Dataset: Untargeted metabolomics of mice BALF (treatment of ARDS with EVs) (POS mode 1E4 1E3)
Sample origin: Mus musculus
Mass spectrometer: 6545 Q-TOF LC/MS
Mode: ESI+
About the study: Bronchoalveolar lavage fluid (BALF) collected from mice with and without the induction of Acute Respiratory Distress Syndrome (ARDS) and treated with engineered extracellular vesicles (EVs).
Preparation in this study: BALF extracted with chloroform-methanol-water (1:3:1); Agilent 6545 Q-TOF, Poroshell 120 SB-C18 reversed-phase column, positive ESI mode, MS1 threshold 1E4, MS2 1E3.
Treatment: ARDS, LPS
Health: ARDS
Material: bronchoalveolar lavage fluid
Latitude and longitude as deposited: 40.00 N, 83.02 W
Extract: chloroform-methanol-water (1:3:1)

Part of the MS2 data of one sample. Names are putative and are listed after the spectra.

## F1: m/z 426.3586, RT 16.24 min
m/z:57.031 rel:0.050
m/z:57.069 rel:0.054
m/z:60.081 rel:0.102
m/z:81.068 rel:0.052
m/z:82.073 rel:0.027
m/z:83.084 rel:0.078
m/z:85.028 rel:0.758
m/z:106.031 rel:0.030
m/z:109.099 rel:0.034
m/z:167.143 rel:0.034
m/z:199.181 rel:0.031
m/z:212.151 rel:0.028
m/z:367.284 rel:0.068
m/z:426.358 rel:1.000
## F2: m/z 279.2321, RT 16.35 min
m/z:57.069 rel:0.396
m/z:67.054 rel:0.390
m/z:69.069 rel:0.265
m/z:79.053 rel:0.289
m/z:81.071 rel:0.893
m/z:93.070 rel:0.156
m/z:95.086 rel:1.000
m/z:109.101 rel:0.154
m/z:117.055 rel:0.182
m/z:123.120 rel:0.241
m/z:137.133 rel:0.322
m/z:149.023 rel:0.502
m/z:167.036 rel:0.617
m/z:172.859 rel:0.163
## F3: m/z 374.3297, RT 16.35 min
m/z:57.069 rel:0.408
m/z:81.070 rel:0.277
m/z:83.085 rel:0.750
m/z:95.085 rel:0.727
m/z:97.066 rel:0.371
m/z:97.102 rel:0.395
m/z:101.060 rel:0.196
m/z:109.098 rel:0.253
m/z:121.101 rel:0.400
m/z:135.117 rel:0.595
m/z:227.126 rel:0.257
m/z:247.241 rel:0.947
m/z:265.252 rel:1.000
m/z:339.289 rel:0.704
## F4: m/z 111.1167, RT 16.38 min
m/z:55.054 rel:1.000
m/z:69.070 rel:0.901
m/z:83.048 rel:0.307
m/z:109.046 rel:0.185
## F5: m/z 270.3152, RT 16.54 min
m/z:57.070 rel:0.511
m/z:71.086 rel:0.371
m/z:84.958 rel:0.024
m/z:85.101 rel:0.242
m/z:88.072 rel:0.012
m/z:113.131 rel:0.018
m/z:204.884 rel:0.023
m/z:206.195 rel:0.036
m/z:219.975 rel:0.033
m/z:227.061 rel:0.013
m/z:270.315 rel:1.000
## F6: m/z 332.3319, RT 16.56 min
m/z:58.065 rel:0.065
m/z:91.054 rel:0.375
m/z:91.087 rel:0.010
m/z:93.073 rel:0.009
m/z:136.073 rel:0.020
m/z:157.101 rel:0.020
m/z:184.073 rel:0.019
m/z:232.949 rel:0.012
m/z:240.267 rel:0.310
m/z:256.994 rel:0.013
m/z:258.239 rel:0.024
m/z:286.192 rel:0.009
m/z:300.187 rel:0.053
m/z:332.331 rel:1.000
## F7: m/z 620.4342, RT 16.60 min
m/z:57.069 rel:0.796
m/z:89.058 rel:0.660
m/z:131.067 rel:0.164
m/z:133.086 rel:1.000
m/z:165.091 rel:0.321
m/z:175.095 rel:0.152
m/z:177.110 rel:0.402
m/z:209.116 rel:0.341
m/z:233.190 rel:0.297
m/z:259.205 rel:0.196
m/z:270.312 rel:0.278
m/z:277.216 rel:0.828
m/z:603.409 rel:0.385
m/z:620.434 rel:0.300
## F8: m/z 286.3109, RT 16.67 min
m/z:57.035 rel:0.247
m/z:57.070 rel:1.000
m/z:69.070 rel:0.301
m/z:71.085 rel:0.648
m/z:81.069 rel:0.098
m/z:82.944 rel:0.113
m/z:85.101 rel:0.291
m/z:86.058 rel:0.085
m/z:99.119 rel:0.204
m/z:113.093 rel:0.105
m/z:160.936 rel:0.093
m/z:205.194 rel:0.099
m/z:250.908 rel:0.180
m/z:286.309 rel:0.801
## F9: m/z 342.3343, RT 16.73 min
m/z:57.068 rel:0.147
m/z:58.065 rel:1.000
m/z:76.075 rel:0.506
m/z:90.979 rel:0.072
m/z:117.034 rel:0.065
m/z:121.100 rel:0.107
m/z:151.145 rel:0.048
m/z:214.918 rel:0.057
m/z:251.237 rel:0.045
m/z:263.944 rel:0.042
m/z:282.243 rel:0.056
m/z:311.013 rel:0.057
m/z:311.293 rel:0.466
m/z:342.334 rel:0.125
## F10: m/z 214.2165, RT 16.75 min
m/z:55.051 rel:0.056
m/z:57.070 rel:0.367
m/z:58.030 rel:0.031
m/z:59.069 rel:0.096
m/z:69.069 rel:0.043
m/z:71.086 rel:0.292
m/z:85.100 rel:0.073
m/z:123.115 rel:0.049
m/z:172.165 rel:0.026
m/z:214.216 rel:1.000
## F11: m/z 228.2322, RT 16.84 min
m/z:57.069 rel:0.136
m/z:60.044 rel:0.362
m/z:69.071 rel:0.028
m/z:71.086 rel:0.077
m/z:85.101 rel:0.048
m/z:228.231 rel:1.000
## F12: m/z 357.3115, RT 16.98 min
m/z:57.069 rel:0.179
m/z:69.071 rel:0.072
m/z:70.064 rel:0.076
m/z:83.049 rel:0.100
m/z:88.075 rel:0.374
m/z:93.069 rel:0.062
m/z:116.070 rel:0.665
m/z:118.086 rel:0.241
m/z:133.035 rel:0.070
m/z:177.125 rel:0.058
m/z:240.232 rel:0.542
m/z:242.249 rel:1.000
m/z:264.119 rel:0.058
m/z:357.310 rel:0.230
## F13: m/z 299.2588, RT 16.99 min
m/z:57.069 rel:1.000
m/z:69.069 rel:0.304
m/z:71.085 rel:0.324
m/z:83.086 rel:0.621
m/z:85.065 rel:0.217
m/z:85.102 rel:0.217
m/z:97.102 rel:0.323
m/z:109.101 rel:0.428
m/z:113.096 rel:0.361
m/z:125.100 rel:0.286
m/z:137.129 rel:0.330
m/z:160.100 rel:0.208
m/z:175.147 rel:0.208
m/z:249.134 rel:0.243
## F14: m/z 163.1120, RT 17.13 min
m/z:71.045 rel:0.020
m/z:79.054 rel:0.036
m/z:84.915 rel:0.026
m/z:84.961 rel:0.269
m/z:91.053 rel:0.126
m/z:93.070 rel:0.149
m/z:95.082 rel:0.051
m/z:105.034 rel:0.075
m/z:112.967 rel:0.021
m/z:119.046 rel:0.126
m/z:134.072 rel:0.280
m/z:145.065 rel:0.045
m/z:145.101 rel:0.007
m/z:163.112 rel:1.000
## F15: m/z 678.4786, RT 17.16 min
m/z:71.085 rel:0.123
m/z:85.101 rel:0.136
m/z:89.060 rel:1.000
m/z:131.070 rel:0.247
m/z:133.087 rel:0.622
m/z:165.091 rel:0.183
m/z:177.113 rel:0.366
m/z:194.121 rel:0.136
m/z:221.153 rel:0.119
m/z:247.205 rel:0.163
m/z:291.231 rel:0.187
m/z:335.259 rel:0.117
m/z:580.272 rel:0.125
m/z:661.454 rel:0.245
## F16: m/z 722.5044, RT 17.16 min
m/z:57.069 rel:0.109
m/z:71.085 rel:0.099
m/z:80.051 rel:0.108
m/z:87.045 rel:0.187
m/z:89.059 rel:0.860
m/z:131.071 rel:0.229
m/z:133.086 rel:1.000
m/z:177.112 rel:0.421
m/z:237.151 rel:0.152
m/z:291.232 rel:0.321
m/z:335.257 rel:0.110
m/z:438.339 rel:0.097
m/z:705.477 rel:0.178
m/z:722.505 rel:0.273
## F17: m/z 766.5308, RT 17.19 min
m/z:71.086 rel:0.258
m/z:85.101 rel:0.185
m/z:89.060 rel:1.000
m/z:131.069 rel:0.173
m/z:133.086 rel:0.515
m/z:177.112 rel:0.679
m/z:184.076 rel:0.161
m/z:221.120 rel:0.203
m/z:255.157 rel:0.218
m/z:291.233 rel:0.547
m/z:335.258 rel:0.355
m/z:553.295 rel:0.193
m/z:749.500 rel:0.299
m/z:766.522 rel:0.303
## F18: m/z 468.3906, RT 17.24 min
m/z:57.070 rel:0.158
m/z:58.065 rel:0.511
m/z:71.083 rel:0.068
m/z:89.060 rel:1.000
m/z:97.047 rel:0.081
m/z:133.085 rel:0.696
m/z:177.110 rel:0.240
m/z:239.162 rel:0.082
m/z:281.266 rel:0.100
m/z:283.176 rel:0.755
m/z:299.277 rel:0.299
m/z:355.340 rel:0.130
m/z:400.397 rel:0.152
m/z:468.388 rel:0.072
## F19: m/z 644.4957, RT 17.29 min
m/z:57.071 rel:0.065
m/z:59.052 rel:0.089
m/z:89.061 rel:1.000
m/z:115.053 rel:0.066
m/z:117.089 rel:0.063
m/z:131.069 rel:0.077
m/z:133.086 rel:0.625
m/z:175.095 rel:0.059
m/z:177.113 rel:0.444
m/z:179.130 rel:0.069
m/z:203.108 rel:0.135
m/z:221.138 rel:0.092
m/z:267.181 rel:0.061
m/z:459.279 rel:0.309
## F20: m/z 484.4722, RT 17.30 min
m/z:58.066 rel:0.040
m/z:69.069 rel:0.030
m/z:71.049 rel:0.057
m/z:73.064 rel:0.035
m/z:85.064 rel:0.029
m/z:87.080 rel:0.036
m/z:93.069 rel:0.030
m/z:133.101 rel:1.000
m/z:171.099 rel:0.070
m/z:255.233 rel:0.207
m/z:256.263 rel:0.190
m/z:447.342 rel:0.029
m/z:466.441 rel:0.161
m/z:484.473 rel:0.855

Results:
F1 (426.3586): Fragments are those of a acylcarnitine. Mass fits CAR 18:1, C25H47NO4, as [M+H]+. The chain is known only by its carbons and double bonds.
Peak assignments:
  m/z 57.031 C3H5O+
  m/z 57.069 C4H9+
  m/z 60.081 C3H10N+
  m/z 81.068 C6H9+
  m/z 83.084 C6H11+
  m/z 85.028 C4H5O2+
  m/z 167.143 C11H19O+
  m/z 367.284 C22H39O4+ (loss of C3H9N)
  m/z 426.358 precursor
F2 (279.2321): The ion is C18H31O2+.
Peak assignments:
  m/z 57.069 C4H9+
  m/z 67.054 C5H7+
  m/z 69.069 C5H9+
  m/z 79.053 C6H7+
  m/z 81.071 C6H9+ (loss of C12H22O2)
  m/z 93.070 C7H9+ (loss of C11H22O2)
  m/z 95.086 C7H11+ (loss of C11H20O2)
  m/z 109.101 C8H13+ (loss of C10H18O2)
  m/z 137.133 C10H17+ (loss of C8H14O2)
F3 (374.3297): C21H40O4, [M+NH4]+: MG 18:1 or an isomer (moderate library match).
Peak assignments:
  m/z 81.070 C6H9+
  m/z 83.085 C6H11+
  m/z 95.085 C7H11+
  m/z 97.066 C6H9O+
  m/z 97.102 C7H13+
  m/z 121.101 C9H13+
  m/z 135.117 C10H15+
  m/z 247.241 C18H31+ (loss of C3H13NO4)
  m/z 265.252 C18H33O+ (loss of C3H11NO3)
  m/z 339.289 C21H39O3+ (loss of H2O + NH3)
F4 (111.1167): The ion is C8H15+. Confidence 1.00.
Peak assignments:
  m/z 55.054 C4H7+ (loss of C4H8)
  m/z 69.070 C5H9+ (loss of C3H6)
F5 (270.3152): The ion is C18H40N+. Likely class: Organonitrogen compounds.
Peak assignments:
  m/z 57.070 C4H9+
  m/z 71.086 C5H11+ (loss of C13H29N)
  m/z 85.101 C6H13+ (loss of C12H27N)
  m/z 270.315 precursor
F6 (332.3319): [M]+ of C23H42N: Benzyl-dimethyl-tetradecylammonium, CCCCCCCCCCCCCC[N+](C)(C)Cc1ccccc1, or an isomer much like it. Likely class: Benzene and substituted derivatives. Confidence 0.93.
Peak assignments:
  m/z 58.065 C3H8N+
  m/z 91.054 C7H7+
  m/z 240.267 C16H34N+ (loss of C7H8)
  m/z 332.331 precursor
Candidates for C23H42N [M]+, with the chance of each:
  Benzyl-dimethyl-tetradecylammonium, CCCCCCCCCCCCCC[N+](C)(C)Cc1ccccc1: 0.47
  other: 0.53
F7 (620.4342): The ion is C32H62NO10+. Confidence 1.00.
Peak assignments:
  m/z 57.069 C4H9+
  m/z 89.058 C4H9O2+
  m/z 133.086 C6H13O3+
  m/z 165.091 C10H13O2+
  m/z 175.095 C8H15O4+
  m/z 177.110 C8H17O4+
  m/z 209.116 C12H17O3+
  m/z 233.190 C16H25O+
  m/z 259.205 C18H27O+
  m/z 270.312 C18H40N+
  m/z 277.216 C18H29O2+
  m/z 603.409 C32H59O10+ (loss of NH3)
  m/z 620.434 precursor
F8 (286.3109): The ion is C18H40NO+. Confidence 1.00.
Peak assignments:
  m/z 57.035 C3H5O+
  m/z 57.070 C4H9+
  m/z 69.070 C5H9+
  m/z 71.085 C5H11+
  m/z 81.069 C6H9+
  m/z 85.101 C6H13+
  m/z 286.309 precursor
F9 (342.3343): C21H44NO2+; most likely C21H43NO2 as [M+H]+. No structure assigned. Likely class: Fatty Acyls.
Peak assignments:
  m/z 57.068 C4H9+
  m/z 58.065 C3H8N+
  m/z 76.075 C3H10NO+
  m/z 121.100 C9H13+
  m/z 311.293 C20H39O2+ (loss of CH5N)
  m/z 342.334 precursor
F10 (214.2165): The ion is C13H28NO+.
Peak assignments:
  m/z 57.070 C4H9+ (loss of C9H19NO)
  m/z 58.030 C2H4NO+ (loss of C11H24)
  m/z 69.069 C5H9+ (loss of C8H19NO)
  m/z 71.086 C5H11+ (loss of C8H17NO)
  m/z 85.100 C6H13+ (loss of C7H15NO)
  m/z 214.216 precursor
F11 (228.2322): C14H30NO+; most likely C14H29NO as [M+H]+. No structure assigned.
Peak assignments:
  m/z 57.069 C4H9+ (loss of C10H21NO)
  m/z 60.044 C2H6NO+ (loss of C12H24)
  m/z 69.071 C5H9+ (loss of C9H21NO)
  m/z 71.086 C5H11+ (loss of C9H19NO)
  m/z 85.101 C6H13+ (loss of C8H17NO)
  m/z 228.231 precursor
Candidates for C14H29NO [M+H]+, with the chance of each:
  N-dodecylacetamide, CCCCCCCCCCCCNC(C)=O: 0.48
  other: 0.52
F12 (357.3115): The ion is C20H41N2O3+. Confidence 0.94.
Peak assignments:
  m/z 57.069 C4H9+
  m/z 69.071 C5H9+
  m/z 70.064 C4H8N+
  m/z 83.049 C5H7O+
  m/z 88.075 C4H10NO+
  m/z 93.069 C7H9+
  m/z 116.070 C5H10NO2+
  m/z 118.086 C5H12NO2+
  m/z 177.125 C7H17N2O3+ (loss of C13H24)
  m/z 240.232 C15H30NO+ (loss of C5H11NO2)
  m/z 242.249 C15H32NO+ (loss of C5H9NO2)
  m/z 357.310 precursor
F13 (299.2588): The ion is C18H35O3+.
Peak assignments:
  m/z 57.069 C4H9+
  m/z 69.069 C5H9+
  m/z 71.085 C5H11+
  m/z 83.086 C6H11+
  m/z 85.065 C5H9O+
  m/z 85.102 C6H13+
  m/z 97.102 C7H13+
  m/z 109.101 C8H13+ (loss of C10H22O3)
  m/z 113.096 C7H13O+ (loss of C11H22O2)
Candidates, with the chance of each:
  9,10-Dihydroxystearic acid, CCCCCCCCC(O)C(O)CCCCCCCC(=O)O as [M+H-H2O]+: 0.24
  FA 18:1+1O, CCCCCCCCC1OC1CCCCCCCC(=O)O as [M+H]+: 0.11
  other: 0.65
F14 (163.1120): C11H15O+; most likely C11H14O as [M+H]+. No structure assigned.
Peak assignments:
  m/z 79.054 C6H7+ (loss of C5H8O)
  m/z 91.053 C7H7+ (loss of C4H8O)
  m/z 93.070 C7H9+ (loss of C4H6O)
  m/z 105.034 C7H5O+ (loss of C4H10)
  m/z 163.112 precursor
Candidates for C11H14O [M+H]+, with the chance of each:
  1-(4-propylphenyl)ethanone, CCCc1ccc(C(C)=O)cc1: 0.44
  other: 0.56
F15 (678.4786): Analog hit: Nonoxynol-9 | CCCCCCCCCc1ccc(OCCOCCOCCOCCOCCOCCOCCOCCOCCO)cc1 | [M+NH4]+ | delta +44.0262 | +C2H4O. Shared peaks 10, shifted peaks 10. That gives C35H64O11 ([M+NH4]+). The formula is firmer than the structure.
Peak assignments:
  m/z 71.085 C5H11+
  m/z 85.101 C6H13+
  m/z 89.060 C4H9O2+
  m/z 131.070 C6H11O3+
  m/z 133.087 C6H13O3+
  m/z 165.091 C10H13O2+
  m/z 177.113 C8H17O4+
  m/z 247.205 C17H27O+
  m/z 291.231 C19H31O2+
  m/z 335.259 C21H35O3+
  m/z 661.454 C35H65O11+ (loss of NH3)
F16 (722.5044): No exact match. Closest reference: Nonoxynol-9, CCCCCCCCCc1ccc(OCCOCCOCCOCCOCCOCCOCCOCCOCCO)cc1 ([M+NH4]+ 634.4525), shifted by +88.0524 (+C4H8O2). 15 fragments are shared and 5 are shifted. Ion C37H72NO12+, neutral C37H68O12. The link is tentative.
Peak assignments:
  m/z 57.069 C4H9+
  m/z 71.085 C5H11+
  m/z 87.045 C4H7O2+
  m/z 89.059 C4H9O2+
  m/z 131.071 C6H11O3+
  m/z 133.086 C6H13O3+
  m/z 177.112 C8H17O4+
  m/z 291.232 C19H31O2+
  m/z 335.257 C21H35O3+
  m/z 705.477 C37H69O12+ (loss of NH3)
  m/z 722.505 precursor
F17 (766.5308): The ion is C39H76NO13+. Confidence 0.96.
Peak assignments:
  m/z 71.086 C5H11+
  m/z 85.101 C6H13+
  m/z 89.060 C4H9O2+
  m/z 131.069 C6H11O3+
  m/z 133.086 C6H13O3+
  m/z 177.112 C8H17O4+
  m/z 184.076 C12H10NO+
  m/z 255.157 C14H23O4+
  m/z 291.233 C19H31O2+
  m/z 335.258 C21H35O3+
  m/z 749.500 C39H73O13+ (loss of NH3)
  m/z 766.522 precursor
F18 (468.3906): The ion is C24H54NO7+. Likely class: Organooxygen compounds. Confidence 0.95.
Peak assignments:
  m/z 57.070 C4H9+
  m/z 239.162 C14H23O3+
  m/z 283.176 C12H27O7+ (loss of C12H27N)
  m/z 468.388 precursor
F19 (644.4957): C32H70NO11+; most likely C32H66O11 as [M+NH4]+. No structure assigned. Likely class: Organooxygen compounds. Confidence 0.87.
Peak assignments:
  m/z 57.071 C4H9+
  m/z 89.061 C4H9O2+
  m/z 115.053 C9H7+
  m/z 117.089 C6H13O2+
  m/z 131.069 C6H11O3+
  m/z 133.086 C6H13O3+
  m/z 175.095 C8H15O4+
  m/z 177.113 C8H17O4+
  m/z 203.108 C13H15O2+
  m/z 221.138 C10H21O5+
  m/z 267.181 C12H27O6+
  m/z 459.279 C20H43O11+ (loss of C12H27N)
Candidates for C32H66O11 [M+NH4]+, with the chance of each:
  CCCCCCCCCCCCOCCOCCOCCOCCOCCOCCOCCOCCOCCOCCO: 0.37
  CC(C)CC(C)CC(CC(C)C)OCCOCCOCCOCCOCCOCCOCCOCCOCCOCCO: 0.06
  CCCCCCCCCCC(C)OCCOCCOCCOCCOCCOCCOCCOCCOCCOCCO (in silico): 0.04
  other: 0.53
F20 (484.4722): Formula C30H61NO3 ([M+H]+), rings plus double bonds: 1. No structure assigned.
Peak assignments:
  m/z 71.049 C4H7O+
  m/z 133.101 C10H13+
  m/z 171.099 C9H15O3+
  m/z 255.233 C16H31O2+
  m/z 256.263 C16H34NO+
  m/z 484.473 precursor
